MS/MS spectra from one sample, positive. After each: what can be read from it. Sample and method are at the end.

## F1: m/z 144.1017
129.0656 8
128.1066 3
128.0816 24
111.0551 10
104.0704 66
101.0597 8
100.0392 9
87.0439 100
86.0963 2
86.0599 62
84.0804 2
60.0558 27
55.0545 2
The ion is C7H14NO2+. It comes off at 160 s.
Peak assignments: 104.0704: C4H10NO2+ loss of C3H4; 101.0597: C5H9O2+ loss of C2H5N; 100.0392: C4H6NO2+ loss of C3H8; 87.0439: C4H7O2+ loss of C3H7N; 86.0599: C4H8NO+ loss of C3H6O

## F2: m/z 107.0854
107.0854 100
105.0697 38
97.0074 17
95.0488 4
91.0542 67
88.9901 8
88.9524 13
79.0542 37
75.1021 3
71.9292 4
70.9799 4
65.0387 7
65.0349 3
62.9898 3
The ion is C8H11+. It comes off at 131 s.
Possible structures for C8H12O [M+H-H2O]+ (probability): 2,5-dimethylcyclohexa-2,4-dien-1-ol, CC1=CC=C(C)C(O)C1 7%; 1,5-dimethylcyclohexa-2,4-dien-1-ol, CC1=CC=CC(C)(O)C1 6%; 1,4-dimethylcyclohexa-2,4-dien-1-ol, CC1=CCC(C)(O)C=C1 5%; something else 82%
Peak assignments: 107.0854: C8H11+ precursor; 91.0542: C7H7+ loss of CH4; 79.0542: C6H7+ loss of C2H4; 65.0387: C5H5+ loss of C3H6

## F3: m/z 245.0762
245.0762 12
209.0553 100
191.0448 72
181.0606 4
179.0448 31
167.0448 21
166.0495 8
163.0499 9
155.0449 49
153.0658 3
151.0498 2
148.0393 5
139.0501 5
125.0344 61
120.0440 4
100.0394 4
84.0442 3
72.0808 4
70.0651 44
C9H12N2O6, seen as [M+H]+. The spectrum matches Pseudouridine, OCC1OC(c2cnc(O)nc2O)C(O)C1O (MSI level 2). It comes off at 160 s.
Peak assignments: 245.0762: C9H13N2O6+ precursor; 209.0553: C9H9N2O4+ loss of 2 H2O; 191.0448: C9H7N2O3+ loss of 3 H2O; 181.0606: C8H9N2O3+ loss of CH2O2 + H2O; 179.0448: C8H7N2O3+ loss of CH6O3; 167.0448: C7H7N2O3+ loss of C2H6O3; 166.0495: C8H8NO3+ loss of CH5NO3; 163.0499: C8H7N2O2+ loss of CH6O4; 155.0449: C6H7N2O3+ loss of C3H6O3; 153.0658: C7H9N2O2+ loss of C2H4O4; 151.0498: C7H7N2O2+ loss of C2H6O4; 148.0393: C8H6NO2+ loss of CH7NO4; 139.0501: C6H7N2O2+; 125.0344: C5H5N2O2+; 120.0440: C7H6NO+; 100.0394: C4H6NO2+; 84.0442: C4H6NO+

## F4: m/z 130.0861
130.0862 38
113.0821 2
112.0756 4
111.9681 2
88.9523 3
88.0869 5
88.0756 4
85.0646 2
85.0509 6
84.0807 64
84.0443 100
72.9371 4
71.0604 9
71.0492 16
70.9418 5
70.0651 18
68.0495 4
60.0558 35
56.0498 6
The ion is C6H12NO2+. Possibly formed in the source. It comes off at 137 s.
Peak assignments: 130.0862: C6H12NO2+ precursor; 112.0756: C6H10NO+ loss of H2O; 88.0756: C4H10NO+ loss of C2H2O; 84.0807: C5H10N+ loss of CH2O2; 84.0443: C4H6NO+ loss of C2H6O; 71.0492: C4H7O+ loss of C2H5NO; 70.0651: C4H8N+ loss of C2H4O2; 56.0498: C3H6N+ loss of C3H6O2

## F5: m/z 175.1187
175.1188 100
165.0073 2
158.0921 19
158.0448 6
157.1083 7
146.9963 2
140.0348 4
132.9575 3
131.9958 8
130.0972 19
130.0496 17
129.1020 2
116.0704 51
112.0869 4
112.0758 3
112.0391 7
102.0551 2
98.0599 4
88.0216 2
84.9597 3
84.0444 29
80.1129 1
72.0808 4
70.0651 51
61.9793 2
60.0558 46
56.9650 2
Tentative: Arginine (C6H14N4O2, [M+H]+), NC(=N)NCCCC(N)C(=O)O, or a close isomer. (Organic acids and derivatives / Carboxylic acids and derivatives). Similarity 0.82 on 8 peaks. It comes off at 148 s.
Peak assignments: 175.1188: C6H15N4O2+ precursor; 158.0921: C6H12N3O2+ loss of NH3; 157.1083: C6H13N4O+ loss of H2O; 130.0972: C5H12N3O+ loss of CH3NO; 116.0704: C5H10NO2+ loss of CH5N3; 112.0869: C5H10N3+ loss of CH5NO2; 72.0808: C4H10N+; 70.0651: C4H8N+

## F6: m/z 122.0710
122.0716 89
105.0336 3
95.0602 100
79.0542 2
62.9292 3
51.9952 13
The ion is C6H8N3+. It comes off at 138 s.
Peak assignments: 122.0716: C6H8N3+ precursor; 95.0602: C5H7N2+ loss of HCN

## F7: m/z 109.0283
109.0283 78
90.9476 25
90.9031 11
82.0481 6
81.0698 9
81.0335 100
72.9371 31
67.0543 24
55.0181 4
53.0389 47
The ion is C6H5O2+. It comes off at 141 s.
Possible structures (probability): 5-Hydroxymethyl-2-furancarboxaldehyde, O=Cc1ccc(CO)o1 as [M+H-H2O]+ 9%; pyrylium-3-carbaldehyde, O=Cc1ccc[o+]c1 as [M]+ 4%; 1,4-benzoquinone, O=C1C=CC(=O)C=C1 as [M+H]+ 4%; 4-oxohexa-2,5-dienoic acid, C=CC(=O)C=CC(=O)O as [M+H-H2O]+ 4%; something else 79%
Peak assignments: 109.0283: C6H5O2+ precursor; 81.0335: C5H5O+ loss of CO; 55.0181: C3H3O+ loss of C3H2O; 53.0389: C4H5+ loss of C2O2

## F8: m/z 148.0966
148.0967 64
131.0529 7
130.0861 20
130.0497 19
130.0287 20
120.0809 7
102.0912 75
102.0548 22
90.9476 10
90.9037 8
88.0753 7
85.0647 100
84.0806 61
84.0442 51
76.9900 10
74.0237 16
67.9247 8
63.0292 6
The ion is C6H14NO3+. Likely class: Carboxylic acids and derivatives. It comes off at 137 s.
Peak assignments: 148.0967: C6H14NO3+ precursor; 130.0861: C6H12NO2+ loss of H2O; 102.0912: C5H12NO+ loss of CH2O2; 102.0548: C4H8NO2+ loss of C2H6O; 88.0753: C4H10NO+ loss of C2H4O2; 85.0647: C5H9O+ loss of CH5NO2; 84.0806: C5H10N+ loss of CH2O2 + H2O; 84.0442: C4H6NO+ loss of C2H8O2; 74.0237: C2H4NO2+ loss of C4H10O

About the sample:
Source: Homo sapiens
Material: serum
Method: LC-MS/MS positive, data-dependent MS2 setting IE2
Study: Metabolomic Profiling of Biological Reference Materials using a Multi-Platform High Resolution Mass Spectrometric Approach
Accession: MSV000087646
